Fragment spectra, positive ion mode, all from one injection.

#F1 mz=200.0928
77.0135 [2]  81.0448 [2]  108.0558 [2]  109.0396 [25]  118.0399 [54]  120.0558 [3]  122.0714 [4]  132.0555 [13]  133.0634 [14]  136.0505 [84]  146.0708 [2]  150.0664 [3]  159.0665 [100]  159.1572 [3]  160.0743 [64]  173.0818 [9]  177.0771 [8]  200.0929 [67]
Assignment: The ion is C10H10N5+. Observed at 687 s.
Assigned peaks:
200.0929 C10H10N5+ precursor
173.0818 C9H9N4+
160.0743 C8H8N4+•
159.0665 C8H7N4+
133.0634 C7H7N3+•
132.0555 C7H6N3+
118.0399 C6H4N3+

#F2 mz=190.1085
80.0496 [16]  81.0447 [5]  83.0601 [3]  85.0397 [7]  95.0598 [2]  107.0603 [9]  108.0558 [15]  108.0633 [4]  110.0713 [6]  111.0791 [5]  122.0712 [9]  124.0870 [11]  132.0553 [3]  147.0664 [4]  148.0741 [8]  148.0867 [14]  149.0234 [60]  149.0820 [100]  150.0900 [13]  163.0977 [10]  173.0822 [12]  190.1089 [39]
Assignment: The ion is C9H12N5+. Observed at 686 s.
Assigned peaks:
190.1089 C9H12N5+ precursor
173.0822 C9H9N4+
163.0977 C8H11N4+
150.0900 C7H10N4+•
149.0820 C7H9N4+
148.0867 C8H10N3+
124.0870 C6H10N3+
122.0712 C6H8N3+
110.0713 C5H8N3+
108.0558 C5H6N3+
107.0603 C6H7N2+
81.0447 C4H5N2+
80.0496 C5H6N+

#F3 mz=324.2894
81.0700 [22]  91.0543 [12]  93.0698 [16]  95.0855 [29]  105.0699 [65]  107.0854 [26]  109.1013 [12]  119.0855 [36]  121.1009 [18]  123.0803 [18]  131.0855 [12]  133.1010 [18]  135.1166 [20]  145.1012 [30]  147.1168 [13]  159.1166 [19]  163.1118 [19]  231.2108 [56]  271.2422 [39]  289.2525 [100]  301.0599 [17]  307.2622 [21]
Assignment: The ion is C20H38NO2+. Observed at 670 s.
Assigned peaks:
307.2622 C20H35O2+
289.2525 C20H33O+
271.2422 C20H31+
231.2108 C17H27+
163.1118 C11H15O+
159.1166 C12H15+
147.1168 C11H15+
145.1012 C11H13+
135.1166 C10H15+
133.1010 C10H13+
131.0855 C10H11+
123.0803 C8H11O+
121.1009 C9H13+
119.0855 C9H11+
109.1013 C8H13+
107.0854 C8H11+
105.0699 C8H9+
95.0855 C7H11+
93.0698 C7H9+
91.0543 C7H7+
81.0700 C6H9+

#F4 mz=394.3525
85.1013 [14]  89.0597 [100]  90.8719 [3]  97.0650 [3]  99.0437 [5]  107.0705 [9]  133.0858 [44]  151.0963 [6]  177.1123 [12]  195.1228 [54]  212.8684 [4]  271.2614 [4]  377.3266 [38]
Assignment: Likely formula C21H44O5 ([M+NH4]+, ion C21H48NO5+). Observed at 670 s.
Chance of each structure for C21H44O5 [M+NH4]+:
2-[2-[2-(2-tridecoxyethoxy)ethoxy]ethoxy]ethanol, CCCCCCCCCCCCCOCCOCCOCCOCCO 13%
2-[2-[2-(2-tridecan-7-yloxyethoxy)ethoxy]ethoxy]ethanol, CCCCCCC(CCCCCC)OCCOCCOCCOCCO 6%
CCCCCCCCCCCC(C)OCCOCCOCCOCCO (in silico) 4%
none of these 77%
Assigned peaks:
377.3266 C21H45O5+
195.1228 C8H19O5+
151.0963 C6H15O4+
107.0705 C4H11O3+
99.0437 C5H7O2+
85.1013 C6H13+

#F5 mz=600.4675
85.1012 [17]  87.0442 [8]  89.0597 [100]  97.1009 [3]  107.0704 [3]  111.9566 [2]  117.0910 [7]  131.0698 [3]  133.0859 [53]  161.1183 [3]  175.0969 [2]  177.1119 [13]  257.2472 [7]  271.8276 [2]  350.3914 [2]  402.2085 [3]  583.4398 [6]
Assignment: Likely formula C30H62O10 ([M+NH4]+, ion C30H66NO10+). Observed at 652 s.
Chance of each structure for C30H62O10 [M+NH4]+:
CCCCCCCCCCOCC(C)OCC(C)OCCOCCOCCOCCOCCOCCOCCO 51%
Polidocanol, CCCCCCCCCCCCOCCOCCOCCOCCOCCOCCOCCOCCOCCO 3%
none of these 46%
Assigned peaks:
583.4398 C30H63O10+
257.2472 C16H33O2+
177.1119 C8H17O4+
133.0859 C6H13O3+
117.0910 C6H13O2+
89.0597 C4H9O2+
87.0442 C4H7O2+
85.1012 C6H13+

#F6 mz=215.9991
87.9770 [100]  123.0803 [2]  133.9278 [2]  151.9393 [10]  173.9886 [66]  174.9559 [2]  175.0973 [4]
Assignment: Not annotated. Observed at 647 s.

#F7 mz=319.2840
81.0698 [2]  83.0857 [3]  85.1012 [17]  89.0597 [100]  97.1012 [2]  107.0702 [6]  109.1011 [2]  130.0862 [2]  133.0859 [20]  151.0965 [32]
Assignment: Level 3: C18H38O4 | [M+H]+ | Triethylene Glycol Monododecyl Ether or isomer | C(C)CCCCCCCCCCOCCOCCOCCO Chain, branch and double-bond positions are not determined. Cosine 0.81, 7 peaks. Observed at 657 s.
Assigned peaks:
151.0965 C6H15O4+
107.0702 C4H11O3+
97.1012 C7H13+
85.1012 C6H13+

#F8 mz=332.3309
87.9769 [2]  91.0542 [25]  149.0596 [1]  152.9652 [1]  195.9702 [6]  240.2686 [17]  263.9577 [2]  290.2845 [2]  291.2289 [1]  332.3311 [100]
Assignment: Benzyl-dimethyl-tetradecylammonium, CCCCCCCCCCCCCC[N+](C)(C)Cc1ccccc1 or a close isomer (C23H42N, [M]+). Observed at 636 s.
Chance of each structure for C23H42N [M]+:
Benzyl-dimethyl-tetradecylammonium, CCCCCCCCCCCCCC[N+](C)(C)Cc1ccccc1 99%
none of these 1%
Assigned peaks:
332.3311 C23H42N+ precursor
290.2845 C20H36N+
240.2686 C16H34N+
91.0542 C7H7+

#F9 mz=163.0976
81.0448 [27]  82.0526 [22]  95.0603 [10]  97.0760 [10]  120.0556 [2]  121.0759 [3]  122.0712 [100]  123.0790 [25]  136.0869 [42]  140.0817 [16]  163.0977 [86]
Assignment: The ion is C8H11N4+. Observed at 680 s.
Assigned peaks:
163.0977 C8H11N4+ precursor
136.0869 C7H10N3+
123.0790 C6H9N3+•
122.0712 C6H8N3+
97.0760 C5H9N2+
95.0603 C5H7N2+
81.0448 C4H5N2+

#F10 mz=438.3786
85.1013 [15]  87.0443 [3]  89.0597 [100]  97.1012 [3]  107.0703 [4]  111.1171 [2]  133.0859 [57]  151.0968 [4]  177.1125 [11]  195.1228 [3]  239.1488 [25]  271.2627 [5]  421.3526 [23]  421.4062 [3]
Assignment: Likely formula C23H48O6 ([M+NH4]+, ion C23H52NO6+). Observed at 669 s.
Chance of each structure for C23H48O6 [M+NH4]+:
2-[2-[2-[2-(2-tridecoxyethoxy)ethoxy]ethoxy]ethoxy]ethanol, CCCCCCCCCCCCCOCCOCCOCCOCCOCCO 30%
none of these 70%
Assigned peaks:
421.3526 C23H49O6+
239.1488 C10H23O6+
85.1013 C6H13+

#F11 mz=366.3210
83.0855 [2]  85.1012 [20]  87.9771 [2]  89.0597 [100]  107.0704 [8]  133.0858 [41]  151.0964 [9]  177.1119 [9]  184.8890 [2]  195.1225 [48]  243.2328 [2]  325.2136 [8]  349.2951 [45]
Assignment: Likely formula C19H40O5 ([M+NH4]+, ion C19H44NO5+). Observed at 641 s.
Chance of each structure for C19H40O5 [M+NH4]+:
2-[2-[2-(2-undecoxyethoxy)ethoxy]ethoxy]ethanol, CCCCCCCCCCCOCCOCCOCCOCCO 49%
none of these 51%
Assigned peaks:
349.2951 C19H41O5+
195.1225 C8H19O5+
151.0964 C6H15O4+
107.0704 C4H11O3+
85.1012 C6H13+

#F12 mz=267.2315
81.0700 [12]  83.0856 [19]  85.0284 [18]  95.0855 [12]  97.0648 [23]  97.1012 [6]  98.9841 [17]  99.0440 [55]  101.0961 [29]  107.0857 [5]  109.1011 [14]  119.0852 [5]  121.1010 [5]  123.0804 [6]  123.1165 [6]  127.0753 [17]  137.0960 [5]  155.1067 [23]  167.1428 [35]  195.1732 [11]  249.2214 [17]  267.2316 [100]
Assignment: The ion is C17H31O2+. Observed at 663 s.
Assigned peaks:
267.2316 C17H31O2+ precursor
249.2214 C17H29O+
167.1428 C11H19O+
155.1067 C9H15O2+
137.0960 C9H13O+
127.0753 C7H11O2+
123.1165 C9H15+
123.0804 C8H11O+
121.1010 C9H13+
119.0852 C9H11+
109.1011 C8H13+
107.0857 C8H11+
101.0961 C6H13O+
99.0440 C5H7O2+
97.1012 C7H13+
97.0648 C6H9O+
95.0855 C7H11+
85.0284 C4H5O2+
83.0856 C6H11+
81.0700 C6H9+

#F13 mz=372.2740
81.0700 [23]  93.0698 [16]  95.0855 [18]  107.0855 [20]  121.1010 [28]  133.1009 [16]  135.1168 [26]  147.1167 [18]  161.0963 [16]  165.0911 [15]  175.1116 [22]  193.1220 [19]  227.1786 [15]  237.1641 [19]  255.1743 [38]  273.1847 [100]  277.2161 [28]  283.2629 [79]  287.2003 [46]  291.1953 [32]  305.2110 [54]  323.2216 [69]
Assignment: Likely formula C20H34O5 ([M+NH4]+, ion C20H38NO5+). Observed at 637 s.
Assigned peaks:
323.2216 C19H31O4+
305.2110 C19H29O3+
291.1953 C18H27O3+
287.2003 C19H27O2+
283.2629 C18H35O2+
277.2161 C18H29O2+
273.1847 C18H25O2+
255.1743 C18H23O+
227.1786 C17H23+
193.1220 C12H17O2+
175.1116 C12H15O+
165.0911 C10H13O2+
161.0963 C11H13O+
147.1167 C11H15+
135.1168 C10H15+
133.1009 C10H13+
121.1010 C9H13+
107.0855 C8H11+
95.0855 C7H11+
93.0698 C7H9+
81.0700 C6H9+

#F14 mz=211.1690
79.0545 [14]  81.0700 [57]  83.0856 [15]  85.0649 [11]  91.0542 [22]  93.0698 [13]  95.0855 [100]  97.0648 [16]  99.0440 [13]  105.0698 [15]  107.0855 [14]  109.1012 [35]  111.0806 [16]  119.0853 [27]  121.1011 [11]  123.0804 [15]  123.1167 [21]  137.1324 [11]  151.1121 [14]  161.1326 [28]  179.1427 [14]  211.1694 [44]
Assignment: Likely formula C13H22O2 ([M+H]+, ion C13H23O2+). Observed at 631 s.
Assigned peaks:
211.1694 C13H23O2+ precursor
179.1427 C12H19O+
161.1326 C12H17+
151.1121 C10H15O+
137.1324 C10H17+
123.1167 C9H15+
123.0804 C8H11O+
121.1011 C9H13+
111.0806 C7H11O+
109.1012 C8H13+
107.0855 C8H11+
105.0698 C8H9+
99.0440 C5H7O2+
97.0648 C6H9O+
95.0855 C7H11+
93.0698 C7H9+
91.0542 C7H7+
85.0649 C5H9O+
83.0856 C6H11+
81.0700 C6H9+
79.0545 C6H7+

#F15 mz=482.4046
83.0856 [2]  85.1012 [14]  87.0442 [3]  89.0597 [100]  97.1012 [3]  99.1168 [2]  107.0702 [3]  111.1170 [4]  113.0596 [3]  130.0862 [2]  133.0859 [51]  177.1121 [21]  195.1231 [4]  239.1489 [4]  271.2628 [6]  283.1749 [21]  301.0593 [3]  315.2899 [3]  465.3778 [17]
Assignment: Likely formula C25H52O7 ([M+NH4]+, ion C25H56NO7+). Observed at 668 s.
Chance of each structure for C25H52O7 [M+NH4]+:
CCCCCCCCCCCCCOCCOCCOCCOCCOCCOCCO 30%
CC(C)CCCCCCCCCCOCCOCCOCCOCCOCCOCCO 12%
none of these 58%
Assigned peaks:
465.3778 C25H53O7+
283.1749 C12H27O7+
239.1489 C10H23O6+
85.1012 C6H13+

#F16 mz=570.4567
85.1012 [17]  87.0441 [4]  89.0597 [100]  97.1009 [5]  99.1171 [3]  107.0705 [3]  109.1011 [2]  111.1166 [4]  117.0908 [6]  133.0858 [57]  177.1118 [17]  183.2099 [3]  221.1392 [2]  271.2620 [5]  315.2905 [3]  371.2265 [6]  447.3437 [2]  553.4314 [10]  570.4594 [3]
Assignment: Level 3: related to the [M+NH4]+ ion of Polidocanol, CCCCCCCCCCCCOCCOCCOCCOCCOCCOCCOCCOCCOCCO, with -CH2O (-30.0106 Da). (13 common, 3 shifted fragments) Ion C29H64NO9+, neutral C29H60O9. The link is tentative. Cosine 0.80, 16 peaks. Observed at 667 s.
Assigned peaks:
570.4594 C29H64NO9+ precursor
553.4314 C29H61O9+
371.2265 C16H35O9+
221.1392 C10H21O5+
183.2099 C13H27+
177.1118 C8H17O4+
133.0858 C6H13O3+
117.0908 C6H13O2+
111.1166 C8H15+
107.0705 C4H11O3+
99.1171 C7H15+
97.1009 C7H13+
89.0597 C4H9O2+
87.0441 C4H7O2+
85.1012 C6H13+

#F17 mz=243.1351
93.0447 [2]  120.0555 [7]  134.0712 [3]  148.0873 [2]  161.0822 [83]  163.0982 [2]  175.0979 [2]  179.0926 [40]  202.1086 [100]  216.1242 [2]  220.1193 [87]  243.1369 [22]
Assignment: The ion is C12H15N6+. Another ion of the same compound would help confirm this. Observed at 690 s.
Assigned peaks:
243.1369 C12H15N6+ precursor
202.1086 C10H12N5+
161.0822 C8H9N4+
120.0555 C6H6N3+

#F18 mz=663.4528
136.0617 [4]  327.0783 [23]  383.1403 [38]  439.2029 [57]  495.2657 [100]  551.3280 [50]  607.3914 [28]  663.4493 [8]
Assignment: C42H63O4P, seen as [M+H]+. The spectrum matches Tris(2,4-di-tert-butylphenyl)phosphate, O(c1ccc(C(C)(C)C)cc1C(C)(C)C)P(=O)(Oc1ccc(C(C)(C)C)cc1C(C)(C)C)Oc1ccc(C(C)(C)C)cc1C(C)(C)C (MSI level 2). A positional isomer or stereoisomer could give the same spectrum. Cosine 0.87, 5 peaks. Observed at 664 s.
Assigned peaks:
663.4493 C42H64O4P+ precursor
607.3914 C38H56O4P+
551.3280 C34H48O4P+
495.2657 C30H40O4P+
439.2029 C26H32O4P+
383.1403 C22H24O4P+

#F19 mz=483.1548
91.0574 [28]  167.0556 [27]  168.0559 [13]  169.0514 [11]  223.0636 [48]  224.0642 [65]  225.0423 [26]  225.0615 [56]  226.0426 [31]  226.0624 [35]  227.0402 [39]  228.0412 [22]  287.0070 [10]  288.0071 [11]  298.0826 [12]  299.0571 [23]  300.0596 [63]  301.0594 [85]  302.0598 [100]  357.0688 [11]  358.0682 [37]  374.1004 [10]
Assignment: Unknown. Observed at 655 s.

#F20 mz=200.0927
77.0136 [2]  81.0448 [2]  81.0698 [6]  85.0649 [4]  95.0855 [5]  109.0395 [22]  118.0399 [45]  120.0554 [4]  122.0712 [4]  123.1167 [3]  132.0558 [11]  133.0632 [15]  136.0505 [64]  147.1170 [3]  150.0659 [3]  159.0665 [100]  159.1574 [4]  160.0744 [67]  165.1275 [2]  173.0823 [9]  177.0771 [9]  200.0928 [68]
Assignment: The ion is C10H10N5+. Observed at 666 s.
Assigned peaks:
200.0928 C10H10N5+ precursor
173.0823 C9H9N4+
160.0744 C8H8N4+•
159.0665 C8H7N4+
133.0632 C7H7N3+•
132.0558 C7H6N3+
120.0554 C6H6N3+
118.0399 C6H4N3+

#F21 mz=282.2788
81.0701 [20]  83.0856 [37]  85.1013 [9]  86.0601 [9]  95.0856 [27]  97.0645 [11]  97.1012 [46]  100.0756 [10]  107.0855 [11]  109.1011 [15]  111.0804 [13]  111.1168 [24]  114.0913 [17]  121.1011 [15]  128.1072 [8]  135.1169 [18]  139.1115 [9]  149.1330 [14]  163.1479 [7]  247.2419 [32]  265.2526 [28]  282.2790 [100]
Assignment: [M+H]+ of C18H35NO. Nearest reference: FA 18:1 amide; the fit is partial. Observed at 677 s.
Assigned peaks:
282.2790 C18H36NO+ precursor
265.2526 C18H33O+
247.2419 C18H31+
149.1330 C11H17+
139.1115 C9H15O+
135.1169 C10H15+
128.1072 C7H14NO+
121.1011 C9H13+
114.0913 C6H12NO+
111.1168 C8H15+
109.1011 C8H13+
107.0855 C8H11+
100.0756 C5H10NO+
97.1012 C7H13+
95.0856 C7H11+
86.0601 C4H8NO+
85.1013 C6H13+
83.0856 C6H11+
81.0701 C6H9+

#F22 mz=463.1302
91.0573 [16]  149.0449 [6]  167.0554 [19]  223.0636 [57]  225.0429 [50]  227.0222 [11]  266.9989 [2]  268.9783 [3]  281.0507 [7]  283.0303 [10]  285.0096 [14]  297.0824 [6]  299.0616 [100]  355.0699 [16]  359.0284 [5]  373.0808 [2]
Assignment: The ion is C23H22F3N2O3S+. Observed at 656 s.
Assigned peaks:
359.0284 C17H9F2N2O3S+
299.0616 C16H9F2N2O2+
91.0573 C4H11S+

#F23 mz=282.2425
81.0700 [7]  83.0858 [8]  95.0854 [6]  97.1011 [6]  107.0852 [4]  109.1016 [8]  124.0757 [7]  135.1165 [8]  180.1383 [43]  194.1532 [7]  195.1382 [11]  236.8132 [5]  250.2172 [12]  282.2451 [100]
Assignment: No annotation. Observed at 645 s.

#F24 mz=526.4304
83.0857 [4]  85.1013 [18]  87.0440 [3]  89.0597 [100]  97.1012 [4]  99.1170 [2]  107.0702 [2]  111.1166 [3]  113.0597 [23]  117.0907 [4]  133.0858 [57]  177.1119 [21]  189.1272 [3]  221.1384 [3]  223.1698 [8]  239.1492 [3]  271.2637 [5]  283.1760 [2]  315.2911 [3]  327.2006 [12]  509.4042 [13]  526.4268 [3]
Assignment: Likely formula C27H56O8 ([M+NH4]+, ion C27H60NO8+). Observed at 667 s.
Chance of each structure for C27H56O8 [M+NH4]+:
CCCCCCCCCCCCCOCCOCCOCCOCCOCCOCCOCCO 19%
CCCCCCCCCCCC(C)OCCOCCOCCOCCOCCOCCOCCO (in silico) 10%
none of these 71%
Assigned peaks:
526.4268 C27H60NO8+ precursor
509.4042 C27H57O8+
327.2006 C14H31O8+
271.2637 C17H35O2+
223.1698 C14H23O2+
113.0597 C6H9O2+
85.1013 C6H13+
83.0857 C6H11+

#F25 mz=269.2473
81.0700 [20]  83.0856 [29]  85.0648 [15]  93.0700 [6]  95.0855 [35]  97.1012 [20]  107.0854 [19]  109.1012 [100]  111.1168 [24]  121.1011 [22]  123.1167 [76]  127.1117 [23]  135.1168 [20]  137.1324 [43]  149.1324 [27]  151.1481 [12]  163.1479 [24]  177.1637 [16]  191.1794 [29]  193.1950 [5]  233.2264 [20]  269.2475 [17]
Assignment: Likely formula C17H32O2 ([M+H]+, ion C17H33O2+). Observed at 633 s.
Assigned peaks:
269.2475 C17H33O2+ precursor
233.2264 C17H29+
193.1950 C14H25+
191.1794 C14H23+
151.1481 C11H19+
137.1324 C10H17+
135.1168 C10H15+
127.1117 C8H15O+
123.1167 C9H15+
121.1011 C9H13+
111.1168 C8H15+
109.1012 C8H13+
107.0854 C8H11+
97.1012 C7H13+
95.0855 C7H11+
93.0700 C7H9+
85.0648 C5H9O+
83.0856 C6H11+
81.0700 C6H9+

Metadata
Source given for the study: environmental samples
Acquired on: Q Exactive
This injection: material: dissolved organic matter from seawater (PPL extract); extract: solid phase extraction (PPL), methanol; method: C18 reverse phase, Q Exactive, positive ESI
Data set: Lab ETNP 2017 and 2018
Accession: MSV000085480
